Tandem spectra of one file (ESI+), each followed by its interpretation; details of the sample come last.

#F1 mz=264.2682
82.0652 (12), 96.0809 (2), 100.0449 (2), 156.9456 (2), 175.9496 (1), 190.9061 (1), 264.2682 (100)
Composition C18H34N+; not identified further. Confidence 0.97. tR 409 s.
Peak assignments: 264.2682 = C18H34N+ precursor | 96.0809 = C6H10N+ | 82.0652 = C5H8N+

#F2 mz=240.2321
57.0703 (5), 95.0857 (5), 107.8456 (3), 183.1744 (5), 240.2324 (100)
Composition C15H30NO+; not identified further. Confidence 0.98. tR 297 s.
Peak assignments: 240.2324 = C15H30NO+ precursor | 183.1744 = C12H23O+ | 95.0857 = C7H11+ | 57.0703 = C4H9+

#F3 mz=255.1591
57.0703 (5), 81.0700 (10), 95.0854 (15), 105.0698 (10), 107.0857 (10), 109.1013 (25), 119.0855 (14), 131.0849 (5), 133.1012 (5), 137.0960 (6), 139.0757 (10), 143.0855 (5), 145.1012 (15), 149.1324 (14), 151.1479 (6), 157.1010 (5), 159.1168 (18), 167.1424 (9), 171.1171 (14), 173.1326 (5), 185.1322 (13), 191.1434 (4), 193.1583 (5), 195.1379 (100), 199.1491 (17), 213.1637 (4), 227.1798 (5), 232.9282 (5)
Composition C14H23O4+; not identified further. Confidence 0.98. tR 287 s.
Peak assignments: 195.1379 = C12H19O2+ | 193.1583 = C13H21O+ | 191.1434 = C13H19O+ | 173.1326 = C13H17+ | 171.1171 = C13H15+ | 167.1424 = C11H19O+ | 159.1168 = C12H15+ | 157.1010 = C12H13+ | 151.1479 = C11H19+ | 149.1324 = C11H17+ | 145.1012 = C11H13+ | 143.0855 = C11H11+ | 139.0757 = C8H11O2+ | 137.0960 = C9H13O+ | 133.1012 = C10H13+ | 131.0849 = C10H11+ | 119.0855 = C9H11+ | 109.1013 = C8H13+ | 107.0857 = C8H11+ | 105.0698 = C8H9+ | 95.0854 = C7H11+ | 81.0700 = C6H9+ | 57.0703 = C4H9+

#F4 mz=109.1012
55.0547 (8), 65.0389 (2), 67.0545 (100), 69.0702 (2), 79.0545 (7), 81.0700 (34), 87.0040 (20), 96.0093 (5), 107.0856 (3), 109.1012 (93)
Composition C8H13+; not identified further. Confidence 1.00. tR 248 s.
Peak assignments: 109.1012 = C8H13+ precursor | 81.0700 = C6H9+ | 79.0545 = C6H7+ | 67.0545 = C5H7+ | 55.0547 = C4H7+

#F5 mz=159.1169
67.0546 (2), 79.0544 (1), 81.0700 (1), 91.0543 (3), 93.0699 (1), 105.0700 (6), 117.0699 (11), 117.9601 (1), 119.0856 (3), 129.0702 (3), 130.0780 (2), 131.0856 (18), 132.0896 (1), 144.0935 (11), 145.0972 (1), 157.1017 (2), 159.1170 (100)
Composition C12H15+; not identified further. Confidence 1.00. tR 270 s.
Peak assignments: 159.1170 = C12H15+ precursor | 144.0935 = C11H12+• | 131.0856 = C10H11+ | 130.0780 = C10H10+• | 129.0702 = C10H9+ | 119.0856 = C9H11+ | 117.0699 = C9H9+ | 105.0700 = C8H9+ | 93.0699 = C7H9+ | 91.0543 = C7H7+ | 81.0700 = C6H9+ | 79.0544 = C6H7+ | 67.0546 = C5H7+

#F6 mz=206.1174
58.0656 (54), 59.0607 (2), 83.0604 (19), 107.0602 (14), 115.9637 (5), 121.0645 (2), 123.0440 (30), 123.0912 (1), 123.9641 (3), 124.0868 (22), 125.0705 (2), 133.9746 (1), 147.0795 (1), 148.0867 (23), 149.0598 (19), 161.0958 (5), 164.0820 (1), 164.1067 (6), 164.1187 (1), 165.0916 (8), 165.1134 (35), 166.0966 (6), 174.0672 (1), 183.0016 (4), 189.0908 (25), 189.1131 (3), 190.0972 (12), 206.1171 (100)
Composition C12H16NO2+; not identified further. Confidence 0.99. tR 708 s.
Peak assignments: 206.1171 = C12H16NO2+ precursor | 189.0908 = C12H13O2+ | 165.0916 = C10H13O2+ | 164.1067 = C10H14NO+ | 161.0958 = C11H13O+ | 149.0598 = C9H9O2+ | 123.0440 = C7H7O2+ | 58.0656 = C3H8N+

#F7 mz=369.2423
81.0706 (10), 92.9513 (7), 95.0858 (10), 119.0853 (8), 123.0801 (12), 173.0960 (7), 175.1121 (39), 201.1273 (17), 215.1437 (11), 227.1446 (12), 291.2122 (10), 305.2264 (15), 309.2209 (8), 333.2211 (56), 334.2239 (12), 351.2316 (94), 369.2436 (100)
Composition C24H33O3+; not identified further. Confidence 1.00. tR 325 s.
Peak assignments: 369.2436 = C24H33O3+ precursor | 351.2316 = C24H31O2+ | 333.2211 = C24H29O+ | 309.2209 = C22H29O+ | 305.2264 = C23H29+ | 215.1437 = C15H19O+ | 201.1273 = C14H17O+ | 175.1121 = C12H15O+ | 173.0960 = C12H13O+ | 123.0801 = C8H11O+ | 119.0853 = C9H11+ | 95.0858 = C7H11+ | 81.0706 = C6H9+

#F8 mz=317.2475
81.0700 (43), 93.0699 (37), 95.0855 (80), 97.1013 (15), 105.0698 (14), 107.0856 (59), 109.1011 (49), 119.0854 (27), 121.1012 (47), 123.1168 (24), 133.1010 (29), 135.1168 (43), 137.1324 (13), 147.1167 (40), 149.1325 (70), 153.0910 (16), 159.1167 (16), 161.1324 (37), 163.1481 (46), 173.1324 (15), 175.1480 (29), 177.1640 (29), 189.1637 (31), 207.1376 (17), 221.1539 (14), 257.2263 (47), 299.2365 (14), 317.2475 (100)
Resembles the [M+H-2H2O]+ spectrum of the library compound (CC(CC(=O)O)C1CCC2C3CC(O)C4CC(O)CCC4(C)C3CCC12C, m/z 343.2632); the precursor differs by -C2H2. (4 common, 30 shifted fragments) That gives C21H33O2+. The link is tentative. tR 292 s.
Peak assignments: 317.2475 = C21H33O2+ precursor | 299.2365 = C21H31O+ | 257.2263 = C19H29+ | 221.1539 = C14H21O2+ | 207.1376 = C13H19O2+ | 189.1637 = C14H21+ | 175.1480 = C13H19+ | 173.1324 = C13H17+ | 163.1481 = C12H19+ | 161.1324 = C12H17+ | 159.1167 = C12H15+ | 153.0910 = C9H13O2+ | 149.1325 = C11H17+ | 147.1167 = C11H15+ | 137.1324 = C10H17+ | 135.1168 = C10H15+ | 133.1010 = C10H13+ | 123.1168 = C9H15+ | 121.1012 = C9H13+ | 119.0854 = C9H11+ | 109.1011 = C8H13+ | 107.0856 = C8H11+ | 105.0698 = C8H9+ | 95.0855 = C7H11+ | 93.0699 = C7H9+ | 81.0700 = C6H9+

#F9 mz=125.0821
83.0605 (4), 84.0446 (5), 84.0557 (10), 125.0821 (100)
Composition C5H9N4+; not identified further. Likely class: Diazines. Confidence 1.00. tR 636 s.
Peak assignments: 125.0821 = C5H9N4+ precursor | 84.0557 = C3H6N3+ | 83.0605 = C4H7N2+

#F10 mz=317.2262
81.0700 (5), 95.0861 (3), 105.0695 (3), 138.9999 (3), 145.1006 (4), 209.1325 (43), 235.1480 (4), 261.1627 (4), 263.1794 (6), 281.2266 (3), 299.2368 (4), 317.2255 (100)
Ion formula probably C24H29+. Confidence 0.83. tR 278 s.
Peak assignments: 317.2255 = C24H29+ precursor | 263.1794 = C20H23+ | 261.1627 = C20H21+ | 235.1480 = C18H19+ | 209.1325 = C16H17+ | 145.1006 = C11H13+ | 105.0695 = C8H9+ | 95.0861 = C7H11+ | 81.0700 = C6H9+

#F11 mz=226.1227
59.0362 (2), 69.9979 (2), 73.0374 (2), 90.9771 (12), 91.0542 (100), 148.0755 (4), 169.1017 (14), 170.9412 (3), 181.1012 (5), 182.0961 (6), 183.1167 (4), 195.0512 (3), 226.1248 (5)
Composition C15H16NO+; not identified further. Confidence 1.00. tR 304 s.
Peak assignments: 226.1248 = C15H16NO+ precursor | 183.1167 = C14H15+ | 182.0961 = C13H12N+ | 181.1012 = C14H13+ | 169.1017 = C13H13+ | 91.0542 = C7H7+

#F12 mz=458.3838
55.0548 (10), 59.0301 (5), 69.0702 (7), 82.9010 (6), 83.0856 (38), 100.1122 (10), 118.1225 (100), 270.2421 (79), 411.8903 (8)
Composition C26H52NO5+; not identified further. Likely class: Fatty Acyls. Confidence 1.00. tR 443 s.
Peak assignments: 270.2421 = C16H32NO2+ | 118.1225 = C6H16NO+ | 100.1122 = C6H14N+ | 83.0856 = C6H11+ | 69.0702 = C5H9+ | 55.0548 = C4H7+

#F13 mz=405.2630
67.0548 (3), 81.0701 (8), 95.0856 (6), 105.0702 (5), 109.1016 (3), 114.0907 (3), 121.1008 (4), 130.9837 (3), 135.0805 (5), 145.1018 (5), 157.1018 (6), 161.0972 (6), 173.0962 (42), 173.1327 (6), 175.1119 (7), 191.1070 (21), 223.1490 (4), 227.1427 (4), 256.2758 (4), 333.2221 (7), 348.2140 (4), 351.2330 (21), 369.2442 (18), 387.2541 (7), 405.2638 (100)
Composition C24H37O5+; not identified further. Likely class: Steroids and steroid derivatives. Confidence 1.00. tR 255 s.
Peak assignments: 405.2638 = C24H37O5+ precursor | 387.2541 = C24H35O4+ | 351.2330 = C24H31O2+ | 333.2221 = C24H29O+ | 227.1427 = C16H19O+ | 191.1070 = C12H15O2+ | 175.1119 = C12H15O+ | 173.1327 = C13H17+ | 173.0962 = C12H13O+ | 157.1018 = C12H13+ | 145.1018 = C11H13+ | 135.0805 = C9H11O+ | 121.1008 = C9H13+ | 109.1016 = C8H13+ | 105.0702 = C8H9+ | 95.0856 = C7H11+ | 81.0701 = C6H9+ | 67.0548 = C5H7+

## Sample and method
Source: Rattus norvegicus
Mass spectrometer: Q Exactive
Extract: 50% MeOH
Setting: site MI
Method: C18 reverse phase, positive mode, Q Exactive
Material: cecum
Project: CMI - SEED - Cecum Metabolomics
MassIVE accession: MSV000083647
